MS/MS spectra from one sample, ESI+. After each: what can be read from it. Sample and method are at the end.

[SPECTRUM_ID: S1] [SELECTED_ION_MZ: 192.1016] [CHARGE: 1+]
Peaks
(192.101) 100 C11H14NO2+ (precursor) / (150.091) 43 C9H12NO+ (loss of C2H2O) / (174.055) 8 / (151.039) 6 / (133.065) 3 C9H9O+ (loss of C2H5NO) /
(151.095) 2
Call: Composition C11H14NO2+; not identified further. (p = 0.98). Retention 128 s.

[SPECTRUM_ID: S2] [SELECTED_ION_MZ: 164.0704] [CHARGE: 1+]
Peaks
(164.070) 100 C9H10NO2+ (precursor) / (147.044) 27 C9H7O2+ (loss of NH3) / (123.044) 6 C7H7O2+ (loss of C2H3N) / (139.982) 6 / (140.029) 5 /
(140.982) 5 / (146.059) 5 C9H8NO+ (loss of H2O) / (105.070) 5 C8H9+ (loss of CHNO2) / (119.085) 4 / (119.049) 4 C8H7O+ (loss of CH3NO) /
(91.054) 4 C7H7+ (loss of C2H3NO2) / (137.059) 4 C8H9O2+ (loss of HCN) / (79.054) 3 C6H7+ (loss of C3H3NO2) / (141.979) 3 / (135.044) 3 C8H7O2+ (loss of CH3N) /
(137.096) 3 / (109.065) 3 C7H9O+ (loss of C2HNO) / (136.075) 3 C8H10NO+ (loss of CO) / (122.060) 3 C7H8NO+ (loss of C2H2O) / (107.049) 3 C7H7O+ (loss of C2H3NO) /
(117.070) 3 / (93.070) 2 C7H9+ (loss of C2HNO2)
Call: Composition C9H10NO2+; not identified further. (p = 0.99). Retention 132 s.
Candidates for C9H9NO2 [M+H]+, with the chance of each: 3-(4-hydroxyphenyl)prop-2-enamide, NC(=O)C=Cc1ccc(O)cc1: 0.21; other: 0.79

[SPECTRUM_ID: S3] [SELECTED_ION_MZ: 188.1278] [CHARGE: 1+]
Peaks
(128.107) 100 C7H14NO+ (loss of C2H4O2) / (146.117) 98 C7H16NO2+ (loss of C2H2O) / (86.096) 67 C5H12N+ (loss of C4H6O3) / (72.044) 29 C3H6NO+ (loss of C6H12O2) / (69.070) 13 C5H9+ (loss of C4H9NO3) /
(60.045) 10 C2H6NO+ (loss of C7H12O2) / (165.981) 6 / (188.128) 6 C9H18NO3+ (precursor) / (129.110) 5 / (104.107) 5 C5H14NO+ (loss of C4H4O2) /
(166.029) 5 / (151.073) 4 / (147.044) 4 / (147.121) 4 / (57.070) 4 /
(161.096) 3 / (97.101) 3 / (125.096) 3
Call: Likely formula C9H17NO3 ([M+H]+, ion C9H18NO3+). Likely class: Carboxylic acids and derivatives. (p = 0.97). Retention 159 s.
Candidates for C9H17NO3 [M+H]+, with the chance of each: 5-acetamidopentyl acetate, CC(=O)NCCCCCOC(C)=O: 0.28; other: 0.72

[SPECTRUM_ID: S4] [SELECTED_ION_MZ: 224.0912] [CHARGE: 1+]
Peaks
(206.081) 100 C11H12NO3+ (loss of H2O) / (178.086) 26 C10H12NO2+ (loss of CH2O2) / (132.081) 25 C9H10N+ (loss of C2H4O4) / (224.091) 20 C11H14NO4+ (precursor) / (134.096) 16 C9H12N+ (loss of C2H2O4) /
(160.075) 6 C10H10NO+ (loss of CH2O2 + H2O) / (207.084) 5 / (150.091) 5 C9H12NO+ (loss of C2H2O3) / (159.969) 5 / (205.085) 4 /
(162.091) 4 / (113.963) 4 / (141.958) 3 / (149.059) 3
Call: Likely formula C11H13NO4 ([M+H]+, ion C11H14NO4+). (p = 0.86). Retention 160 s.

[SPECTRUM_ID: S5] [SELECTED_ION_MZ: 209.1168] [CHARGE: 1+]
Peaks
(131.085) 100 C10H11+ (loss of C2H6O3) / (149.096) 89 C10H13O+ (loss of C2H4O2) / (209.116) 86 C12H17O3+ (precursor) / (191.106) 48 C12H15O2+ (loss of H2O) / (145.101) 42 C11H13+ (loss of CH2O2 + H2O) /
(163.111) 35 C11H15O+ (loss of CH2O2) / (121.065) 34 C8H9O+ (loss of C4H8O2) / (107.085) 33 C8H11+ (loss of C4H6O3) / (149.023) 25 / (121.101) 25 /
(71.049) 23 C4H7O+ (loss of C8H10O2) / (185.987) 20 / (167.070) 20 C9H11O3+ (loss of C3H6) / (93.070) 18 C7H9+ (loss of C5H8O3) / (153.054) 16 C8H9O3+ (loss of C4H8) /
(79.054) 15 C6H7+ (loss of C6H10O3) / (167.977) 15 / (105.070) 14 C8H9+ (loss of C4H8O3) / (151.039) 14 C8H7O3+ (loss of C4H10) / (135.044) 13 C8H7O2+ (loss of C4H10O) /
(69.070) 12 C5H9+ (loss of C7H8O3) / (108.044) 11
Call: Composition C12H17O3+; not identified further. (p = 1.00). Retention 161 s.

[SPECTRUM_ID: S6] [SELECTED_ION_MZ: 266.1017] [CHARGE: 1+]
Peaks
(220.096) 100 C12H14NO3+ (loss of CH2O2) / (202.086) 24 C12H12NO2+ (loss of CH2O2 + H2O) / (176.107) 14 C11H14NO+ (loss of C2H2O4) / (266.102) 11 C13H16NO5+ (precursor) / (174.091) 10 C11H12NO+ (loss of C2H4O4) /
(199.112) 10 / (206.092) 6 / (221.099) 6 / (168.078) 4 / (248.091) 3 /
(120.044) 3
Call: Likely formula C13H15NO5 ([M+H]+, ion C13H16NO5+). (p = 0.87). Retention 163 s.
Candidates for C13H15NO5 [M+H]+, with the chance of each: CC1(C)CC(=O)C2=C(C1)NC=C(C(=O)O)C2C(=O)O: 0.13; other: 0.87

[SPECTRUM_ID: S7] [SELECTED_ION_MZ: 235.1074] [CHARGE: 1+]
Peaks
(148.075) 100 C9H10NO+ (loss of C3H5NO2) / (114.055) 87 C5H8NO2+ (loss of C7H7NO) / (217.083) 25 / (130.065) 25 C9H8N+ (loss of C3H7NO3) / (158.060) 17 C10H8NO+ (loss of C2H7NO2) /
(72.044) 12 C3H6NO+ (loss of C9H9NO2) / (189.090) 12 / (207.113) 9 C11H15N2O2+ (loss of CO) / (175.075) 9 C11H11O2+ (loss of CH4N2O) / (191.069) 9 C11H11O3+ (loss of CH4N2) /
(176.070) 8 C10H10NO2+ (loss of C2H5NO) / (161.096) 6 C11H13O+ (loss of CH2N2O2) / (149.079) 5 / (207.065) 5 / (185.059) 4 /
(153.066) 3 / (146.060) 3 / (218.081) 3 / (151.073) 3
Call: Composition C12H15N2O3+; not identified further. (p = 1.00). Retention 163 s.

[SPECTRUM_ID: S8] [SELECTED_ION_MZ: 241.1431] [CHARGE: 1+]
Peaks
(177.127) 100 C12H17O+ (loss of CH2O2 + H2O) / (117.070) 81 C9H9+ (loss of C4H12O4) / (195.101) 68 C11H15O3+ (loss of C2H6O) / (177.091) 55 C11H13O2+ (loss of C2H8O2) / (199.115) 48 /
(135.080) 46 C9H11O+ (loss of C4H10O3) / (137.096) 44 C9H13O+ (loss of C4H8O3) / (163.075) 37 C10H11O2+ (loss of C3H10O2) / (149.132) 34 C11H17+ (loss of C2H4O4) / (223.132) 33 C13H19O3+ (loss of H2O) /
(169.005) 32 / (223.096) 32 / (135.116) 32 C10H15+ (loss of C3H6O4) / (119.085) 29 C9H11+ (loss of C4H10O4) / (200.146) 29 /
(195.137) 25 C12H19O2+ (loss of CH2O2) / (107.085) 23 C8H11+ (loss of C5H10O4) / (121.065) 23 C8H9O+ (loss of C5H12O3) / (181.085) 22 C10H13O3+ (loss of C3H8O) / (159.116) 21 C12H15+ (loss of CH6O4) /
(205.122) 18 C13H17O2+ (loss of 2 H2O) / (123.117) 18 C9H15+ (loss of C4H6O4)
Call: Likely formula C13H20O4 ([M+H]+, ion C13H21O4+). (p = 0.94). Retention 165 s.

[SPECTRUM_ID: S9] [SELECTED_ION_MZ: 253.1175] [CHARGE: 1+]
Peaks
(235.107) 100 C12H15N2O3+ (loss of H2O) / (153.066) 48 C7H9N2O2+ (loss of C5H8O2) / (236.091) 39 C12H14NO4+ (loss of NH3) / (207.112) 37 C11H15N2O2+ (loss of CH2O2) / (206.117) 26 /
(211.144) 23 / (165.066) 21 C8H9N2O2+ (loss of C4H8O2) / (191.081) 18 C10H11N2O2+ (loss of C2H6O2) / (253.120) 18 C12H17N2O4+ (precursor) / (191.118) 13 C11H15N2O+ (loss of CH2O3) /
(164.107) 12 C10H14NO+ (loss of C2H3NO3) / (212.128) 10 / (82.065) 9 C5H8N+ (loss of C7H9NO4) / (188.106) 9 / (183.076) 9 C8H11N2O3+ (loss of C4H6O) /
(86.096) 7 C5H12N+ (loss of C7H5NO4) / (101.060) 7 C5H9O2+ (loss of C7H8N2O2) / (179.082) 6 C9H11N2O2+ (loss of C3H6O2) / (234.111) 6 / (224.128) 6 /
(70.065) 5 C4H8N+ (loss of C8H9NO4) / (69.070) 5 C5H9+ (loss of C7H8N2O4)
Call: Composition C12H17N2O4+; not identified further. (p = 0.99). Retention 166 s.

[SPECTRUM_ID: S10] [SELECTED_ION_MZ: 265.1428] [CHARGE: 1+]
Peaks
(199.111) 100 C14H15O+ (loss of CH6O3) / (220.096) 74 / (265.143) 35 C15H21O4+ (precursor) / (168.078) 29 C9H12O3+• / (247.132) 26 C15H19O3+ (loss of H2O) /
(229.121) 17 C15H17O2+ (loss of 2 H2O) / (202.086) 15 / (107.085) 14 C8H11+ (loss of C7H10O4) / (203.106) 14 C13H15O2+ (loss of C2H6O2) / (139.039) 12 C7H7O3+ (loss of C8H14O) /
(206.095) 12 / (171.117) 11 C13H15+ (loss of C2H6O4) / (201.127) 10 C14H17O+ (loss of CH2O2 + H2O) / (176.106) 10 / (200.115) 9 /
(191.070) 9 C11H11O3+ (loss of C4H10O) / (247.094) 8 / (109.101) 8 C8H13+ (loss of C7H8O4) / (95.085) 8 C7H11+ (loss of C8H10O4) / (211.112) 8 C15H15O+ (loss of 3 H2O) /
(81.070) 8 C6H9+ (loss of C9H12O4) / (219.065) 7
Call: Composition C15H21O4+; not identified further. (p = 0.99). Retention 167 s.
Candidates for C15H20O4 [M+H]+, with the chance of each: Cc1cc2c(c(C)c1CCO)C(=O)C(C)(CO)C2O: 0.14; Phomadecalin F, CC1CC(=O)C=C2C=CC(=C(CO)CO)C(O)C21C: 0.04; C=C(CO)C1(O)CC2(C)C(=CC1=O)C=CC(O)C2C: 0.03; other: 0.79

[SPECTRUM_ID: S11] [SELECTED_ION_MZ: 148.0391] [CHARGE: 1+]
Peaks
(148.039) 100 C8H6NO2+ (precursor) / (120.044) 18 C7H6NO+ (loss of CO) / (121.065) 11 / (92.049) 5 C6H6N+ (loss of C2O2) / (130.029) 2 /
(119.049) 2 / (95.049) 1 / (91.054) 1 / (103.054) 1 / (93.070) 1 /
(121.028) 1 C7H5O2+ (loss of HCN) / (146.023) 1 / (107.049) 1 / (130.065) 1 / (131.049) 1 /
(53.039) 1
Call: Composition C8H6NO2+; not identified further. (p = 1.00). Retention 171 s.
Candidates for C8H5NO2 [M+H]+, with the chance of each: Isatin, O=C1C(O)=Nc2ccccc21: 0.22; Phthalimide, O=C1N=C(O)c2ccccc21: 0.09; other: 0.69

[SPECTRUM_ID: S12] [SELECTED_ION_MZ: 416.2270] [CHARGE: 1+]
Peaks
(202.107) 100 C9H16NO4+ / (216.123) 77 C10H18NO4+ / (416.227) 56 C20H34NO8+ (precursor) / (123.117) 49 C9H15+ / (159.065) 20 C7H11O4+ /
(145.049) 18 C6H9O4+ / (81.070) 13 C6H9+ / (228.123) 10 C11H18NO4+ (loss of C9H16O4) / (102.091) 10 C5H12NO+ / (58.065) 9 C3H8N+ /
(227.139) 9 / (115.039) 9 C5H7O3+ / (84.081) 8 C5H10N+ / (89.059) 6 C4H9O2+ / (312.169) 5 /
(99.044) 5 C5H7O2+ / (181.133) 5 / (86.096) 5 C5H12N+ / (203.110) 4 / (270.133) 4 /
(217.126) 4 / (136.062) 4
Call: Likely formula C20H33NO8 ([M+H]+, ion C20H34NO8+). (p = 0.94). Retention 175 s.

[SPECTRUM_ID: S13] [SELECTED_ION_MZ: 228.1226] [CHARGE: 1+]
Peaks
(210.112) 100 C11H16NO3+ (loss of H2O) / (167.070) 36 C9H11O3+ (loss of C2H7NO) / (168.101) 34 C9H14NO2+ (loss of C2H4O2) / (165.088) 30 / (228.123) 26 C11H18NO4+ (precursor) /
(151.073) 19 / (163.940) 18 / (86.096) 16 C5H12N+ (loss of C6H6O4) / (181.951) 15 / (69.070) 14 C5H9+ (loss of C6H9NO4) /
(209.117) 14 / (125.023) 12 C6H5O3+ (loss of C5H13NO) / (178.086) 10 C10H12NO2+ (loss of CH6O2) / (142.050) 10 C6H8NO3+ (loss of C5H10O) / (192.101) 10 C11H14NO2+ (loss of 2 H2O) /
(143.106) 9 C8H15O2+ (loss of C3H3NO2) / (186.956) 9 / (84.081) 8 C5H10N+ (loss of C6H8O4) / (99.044) 8 C5H7O2+ (loss of C6H11NO2) / (168.074) 8 /
(167.106) 7 C10H15O2+ (loss of CH3NO2) / (149.096) 7 C10H13O+ (loss of CH5NO3)
Call: Likely formula C11H17NO4 ([M+H]+, ion C11H18NO4+). (p = 0.78). Retention 175 s.

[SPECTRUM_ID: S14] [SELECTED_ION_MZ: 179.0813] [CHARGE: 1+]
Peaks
(179.082) 100 C9H11N2O2+ (precursor) / (161.071) 23 C9H9N2O+ (loss of H2O) / (151.039) 20 / (120.044) 15 C7H6NO+ (loss of C2H5NO) / (161.059) 13 /
(85.028) 9 C4H5O2+ (loss of C5H6N2) / (119.049) 9 C8H7O+ (loss of CH4N2O) / (133.065) 8 / (56.965) 8 / (123.044) 8 C7H7O2+ (loss of C2H4N2) /
(149.059) 7 / (135.091) 4 C8H11N2+ (loss of CO2) / (137.059) 4 C8H9O2+ (loss of CH2N2) / (116.002) 4 / (138.055) 3 C7H8NO2+ (loss of C2H3N) /
(58.065) 3 C3H8N+ (loss of C6H3NO2) / (97.991) 3 / (95.049) 3 C6H7O+ (loss of C3H4N2O) / (105.070) 3 C8H9+ (loss of CH2N2O2) / (91.054) 3 C7H7+ (loss of C2H4N2O2) /
(57.070) 2 / (107.049) 2 C7H7O+ (loss of C2H4N2O)
Call: Composition C9H11N2O2+; not identified further. (p = 1.00). Retention 179 s.

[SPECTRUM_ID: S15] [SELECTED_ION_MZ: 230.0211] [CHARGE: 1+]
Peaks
(212.011) 100 C9H7ClNO3+ (loss of H2O) / (170.000) 61 C7H5ClNO2+ (loss of C2H4O2) / (144.021) 44 C6H7ClNO+ (loss of C3H2O3) / (186.077) 27 / (230.021) 25 C9H9ClNO4+ (precursor) /
(130.065) 13 / (184.097) 13 / (212.053) 11 / (142.005) 8 C6H5ClNO+ (loss of C3H4O3) / (109.101) 6 /
(194.000) 6 C9H5ClNO2+ (loss of 2 H2O) / (67.054) 6 C5H7+ (loss of C4H2ClNO4) / (86.096) 5 / (69.070) 5 / (212.071) 5 /
(166.005) 5 C8H5ClNO+ (loss of CH2O2 + H2O) / (213.014) 4 / (188.070) 4 / (121.065) 4 / (189.102) 4 /
(81.070) 3 / (207.065) 3
Call: Likely formula C9H8ClNO4 ([M+H]+, ion C9H9ClNO4+). (p = 0.96). Retention 181 s.
Candidates for C9H8ClNO4 [M+H]+, with the chance of each: 3-(5-chloro-2-hydroxyanilino)-3-oxopropanoic acid, O=C(O)CC(=O)Nc1cc(Cl)ccc1O: 0.22; other: 0.78

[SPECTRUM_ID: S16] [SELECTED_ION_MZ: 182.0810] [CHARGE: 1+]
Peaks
(122.060) 100 C7H8NO+ (loss of C2H4O2) / (80.049) 23 C5H6N+ (loss of C4H6O3) / (140.070) 12 C7H10NO2+ (loss of C2H2O) / (113.963) 11 / (182.081) 10 C9H12NO3+ (precursor) /
(164.070) 9 C9H10NO2+ (loss of H2O) / (131.974) 7 / (159.969) 5 / (123.063) 4 / (165.091) 3
Call: Likely formula C9H11NO3 ([M+H]+, ion C9H12NO3+). (p = 0.99). Retention 184 s.

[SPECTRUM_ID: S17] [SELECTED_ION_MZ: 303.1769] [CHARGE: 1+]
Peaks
(113.060) 100 C6H9O2+ (loss of C5H14N6O2) / (165.088) 87 C6H9N6+ (loss of C5H14O4) / (195.099) 73 / (86.096) 5 C5H12N+ / (69.033) 4 C4H5O+ /
(102.091) 4 C5H12NO+ / (143.118) 4 / (241.140) 3 / (182.984) 3
Call: Composition C11H23N6O4+; not identified further. (p = 0.90). Retention 185 s.

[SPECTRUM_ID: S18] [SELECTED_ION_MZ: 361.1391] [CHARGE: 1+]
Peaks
(273.123) 100 C15H17N2O3+ (loss of C3H4O3) / (301.118) 56 C16H17N2O4+ (loss of C2H4O2) / (361.139) 46 C18H21N2O6+ (precursor) / (283.107) 39 C16H15N2O3+ (loss of C2H6O3) / (255.112) 35 C15H15N2O2+ (loss of C3H6O4) /
(333.143) 25 C17H21N2O5+ (loss of CO) / (343.126) 19 / (315.001) 16 / (274.126) 13 / (178.086) 12 C10H12NO2+ (loss of C8H9NO4) /
(227.118) 12 C14H15N2O+ (loss of C4H6O5) / (297.028) 10 / (315.134) 10 C17H19N2O4+ (loss of CH2O2) / (201.123) 9 / (338.017) 6 /
(213.102) 6 C13H13N2O+ (loss of C5H8O5) / (159.065) 6 C7H11O4+ / (320.008) 6 / (302.120) 6 / (200.094) 6 /
(151.073) 5 / (239.024) 5
Call: Likely formula C18H20N2O6 ([M+H]+, ion C18H21N2O6+). (p = 0.94). Retention 186 s.
Candidates for C18H20N2O6 [M+H]+, with the chance of each: CC1=C(CCC(=O)O)C(=Cc2[nH]c(C=O)c(C)c2CCC(=O)O)NC1=O (in silico): 0.09; Cc1c(-c2[nH]c(C=O)c(CCC(=O)O)c2C)[nH]c(C=O)c1CCC(=O)O (in silico): 0.03; Cc1c(C=O)[nH]c(-c2[nH]c(C=O)c(C)c2CCC(=O)O)c1CCC(=O)O (in silico): 0.03; other: 0.85

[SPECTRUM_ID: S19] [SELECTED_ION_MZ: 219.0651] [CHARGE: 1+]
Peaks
(191.070) 100 C11H11O3+ (loss of CO) / (219.064) 74 C12H11O4+ (precursor) / (201.054) 10 C12H9O3+ (loss of H2O) / (160.075) 8 / (149.059) 7 C9H9O2+ (loss of C3H2O2) /
(163.075) 7 C10H11O2+ (loss of C2O2) / (113.060) 7 / (177.054) 7 C10H9O3+ (loss of C2H2O) / (202.085) 7 / (176.972) 6 /
(201.094) 6 / (159.117) 6 / (165.091) 6 / (104.034) 6 / (95.085) 5 /
(192.074) 5 / (194.982) 4 / (173.095) 4 / (107.085) 4 / (173.058) 3 /
(183.102) 3 / (161.133) 3
Call: Composition C12H11O4+; not identified further. (p = 0.93). Retention 190 s.

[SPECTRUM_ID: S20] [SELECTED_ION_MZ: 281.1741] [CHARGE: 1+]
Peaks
(133.101) 100 C10H13+ (loss of C6H12O4) / (183.065) 73 C9H11O4+ (loss of C7H14) / (147.117) 55 C11H15+ (loss of C5H10O4) / (193.122) 46 C12H17O2+ (loss of C4H8O2) / (263.164) 44 C16H23O3+ (loss of H2O) /
(175.111) 38 C12H15O+ (loss of C4H10O3) / (245.153) 33 C16H21O2+ (loss of 2 H2O) / (173.096) 31 / (258.091) 31 / (71.049) 27 C4H7O+ /
(281.175) 20 C16H25O4+ (precursor) / (217.158) 18 C15H21O+ (loss of CH2O2 + H2O) / (81.070) 15 C6H9+ / (131.085) 13 C10H11+ (loss of C6H14O4) / (157.101) 13 /
(123.117) 13 C9H15+ (loss of C7H10O4) / (109.101) 12 C8H13+ (loss of C8H12O4) / (69.070) 12 C5H9+ / (105.070) 11 C8H9+ (loss of C8H16O4) / (185.132) 10 C14H17+ (loss of C2H8O4) /
(95.085) 9 C7H11+ (loss of C9H14O4) / (119.085) 9 C9H11+ (loss of C7H14O4)
Call: Composition C16H25O4+; not identified further. (p = 1.00). Retention 191 s.

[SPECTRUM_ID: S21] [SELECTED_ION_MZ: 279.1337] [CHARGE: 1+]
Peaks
(205.133) 100 C12H17N2O+ (loss of C2H2O3) / (233.128) 86 C13H17N2O2+ (loss of CH2O2) / (148.039) 39 C8H6NO2+ (loss of C6H13NO2) / (149.071) 16 C8H9N2O+ (loss of C6H10O3) / (98.096) 11 C6H12N+ (loss of C8H7NO4) /
(177.066) 11 C9H9N2O2+ (loss of C5H10O2) / (120.044) 8 C7H6NO+ (loss of C7H13NO3) / (165.066) 7 C8H9N2O2+ (loss of C6H10O2) / (234.131) 7 / (206.137) 7 /
(279.132) 7 C14H19N2O4+ (precursor) / (108.044) 7 C6H6NO+ (loss of C8H13NO3) / (81.070) 6 C6H9+ (loss of C8H10N2O4) / (95.085) 5 C7H11+ (loss of C7H8N2O4) / (136.039) 5 C7H6NO2+ (loss of C7H13NO2) /
(69.070) 5 C5H9+ / (149.023) 4 / (67.054) 4 / (109.101) 3 / (94.065) 3 /
(247.059) 3
Call: Best ion formula, uncertain: C14H19N2O4+. (p = 0.69). Retention 194 s.

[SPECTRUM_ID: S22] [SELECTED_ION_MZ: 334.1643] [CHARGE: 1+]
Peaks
(121.065) 100 C8H9O+ / (241.085) 18 C15H13O3+ (loss of C3H11NO2) / (95.049) 16 C6H7O+ / (334.164) 16 C18H24NO5+ (precursor) / (161.059) 13 C10H9O2+ (loss of C8H15NO3) /
(299.091) 13 / (133.065) 12 C9H9O+ / (105.070) 12 C8H9+ / (293.058) 10 / (79.054) 9 C6H7+ /
(83.049) 8 C5H7O+ / (93.070) 8 C7H9+ / (317.102) 7 / (288.053) 7 / (81.033) 7 C5H5O+ /
(135.080) 7 C9H11O+ (loss of C9H13NO4) / (164.070) 7 C9H10NO2+ (loss of C9H14O3) / (270.042) 7 / (107.049) 7 C7H7O+ / (316.153) 6 C18H22NO4+ (loss of H2O) /
(122.068) 5 / (209.059) 5
Call: Composition C18H24NO5+; not identified further. (p = 1.00). Retention 196 s.

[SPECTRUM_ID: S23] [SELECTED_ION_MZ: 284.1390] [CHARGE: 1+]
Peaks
(130.065) 100 C9H8N+ (loss of C7H10N2O2) / (165.054) 80 / (284.139) 28 C16H18N3O2+ (precursor) / (150.091) 16 C9H12NO+ (loss of C7H6N2O) / (170.060) 11 C11H8NO+ (loss of C5H10N2O) /
(168.102) 10 C9H14NO2+ (loss of C7H4N2) / (129.102) 9 C6H13N2O+ (loss of C10H5NO) / (132.081) 7 C9H10N+ (loss of C7H8N2O2) / (155.070) 7 / (102.055) 6 C4H8NO2+ (loss of C12H10N2) /
(266.128) 5 C16H16N3O+ (loss of H2O) / (131.068) 5 / (166.058) 5 / (267.111) 4
Call: cyclo(L-Trp-L-Pro), O=C1NC(Cc2c[nH]c3ccccc23)C(=O)N2CCCC12 or a close isomer (C16H17N3O2, [M+H]+). (p = 0.93). Retention 197 s.
Candidates for C16H17N3O2 [M+H]+, with the chance of each: cyclo(L-Trp-L-Pro), O=C1NC(Cc2c[nH]c3ccccc23)C(=O)N2CCCC12: 0.93; other: 0.07

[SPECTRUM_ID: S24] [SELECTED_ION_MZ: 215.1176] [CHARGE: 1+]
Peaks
(156.080) 100 C11H10N+ (loss of C2H5NO) / (172.096) 30 / (215.118) 12 C13H15N2O+ (precursor) / (157.084) 7 / (173.100) 6 /
(57.070) 3 / (139.073) 3 / (155.070) 3
Call: Likely formula C13H14N2O ([M+H]+, ion C13H15N2O+). (p = 0.94). Retention 199 s.
Candidates for C13H14N2O [M+H]+, with the chance of each: CC(=O)N1CCc2[nH]c3ccccc3c2C1: 0.10; other: 0.90

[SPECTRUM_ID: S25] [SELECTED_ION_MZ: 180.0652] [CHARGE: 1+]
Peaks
(120.044) 100 C7H6NO+ (loss of C2H4O2) / (56.965) 21 / (134.096) 16 / (138.055) 15 C7H8NO2+ (loss of C2H2O) / (162.054) 9 C9H8NO2+ (loss of H2O) /
(116.002) 9 / (97.991) 8 / (161.059) 7 / (121.065) 6 C8H9O+ (loss of CHNO2) / (133.065) 6 /
(135.080) 5 / (152.070) 5 C8H10NO2+ (loss of CO) / (121.048) 5 / (147.044) 5 / (149.059) 5 /
(108.044) 5 C6H6NO+ (loss of C3H4O2) / (180.063) 4 C9H10NO3+ (precursor) / (157.992) 4 / (107.049) 4 C7H7O+ (loss of C2H3NO2) / (163.074) 4 /
(95.049) 4 / (139.981) 3
Call: Likely formula C9H9NO3 ([M+H]+, ion C9H10NO3+). (p = 0.96). Retention 200 s.
Candidates for C9H9NO3 [M+H]+, with the chance of each: N-Acetylanthranilic acid, CC(=O)Nc1ccccc1C(=O)O: 0.52; 1-(3-hydroxy-3H-2,1-benzoxazol-1-yl)ethanone, CC(=O)N1OC(O)c2ccccc21: 0.07; other: 0.41

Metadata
Species: Alternaria
Instrument: Q Exactive
Study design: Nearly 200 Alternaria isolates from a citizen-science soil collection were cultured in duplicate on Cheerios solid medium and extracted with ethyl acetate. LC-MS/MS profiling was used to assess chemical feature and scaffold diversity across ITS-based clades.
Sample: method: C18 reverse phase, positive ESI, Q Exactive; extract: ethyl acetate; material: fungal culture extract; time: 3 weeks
Study: Chemical and Genetic Fungal Diversity
